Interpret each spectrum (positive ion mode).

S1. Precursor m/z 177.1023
over 40% at m/z 119.0492 [C8H7O+].
10 to 40% at m/z 136.0617, 160.0758 [C10H10NO+], 177.1023 [C10H13N2O+ precursor].
up to 10% at m/z 59.0494, 82.9865, 85.0285, 87.0440, 91.0543, 98.0960, 122.9580, 131.1169, 158.1806, 159.1126.
Best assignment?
Ion formula C10H13N2O+; adduct and structure open. (p = 0.99). Retention 6.3 min.

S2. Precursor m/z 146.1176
over 40% at m/z 72.0808 [C4H10N+], 100.1121 [C6H14N+].
10 to 40% at m/z 100.0216, 100.0756 [C5H10NO+], 112.1121, 129.1387, 146.1188 [C7H16NO2+ precursor].
up to 10% at m/z 58.0653 [C3H8N+], 75.0917, 82.0650 [C5H8N+], 86.0600 [C4H8NO+], 98.0599 [C5H8NO+], 128.0706, 128.0993.
What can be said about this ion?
Ion formula C7H16NO2+; adduct and structure open. (p = 1.00). Retention 6.3 min.

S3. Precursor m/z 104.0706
over 40% at m/z 58.0655 [C3H8N+].
10 to 40% at m/z 60.0810 [C3H10N+], 69.0335 [C4H5O+], 86.0601 [C4H8NO+], 87.0441 [C4H7O2+], 104.0706 [C4H10NO2+ precursor].
up to 10% at m/z 53.9075, 56.0498 [C3H6N+], 61.0110, 87.0633.
What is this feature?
Ion formula C4H10NO2+; adduct and structure open. (p = 1.00). Retention 6.2 min.

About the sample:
Organism: Mus musculus
Acquired on: Q Exactive
Study design: Metabolomics of mouse bone marrow-derived macrophages grown with fully carbon-13 labeled glucose, in a study of hexokinase.
Material: bone marrow-derived macrophages
Method: Q Exactive; 13C6-glucose labelling
Title: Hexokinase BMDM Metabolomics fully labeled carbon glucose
Tags: Hexokinase
MassIVE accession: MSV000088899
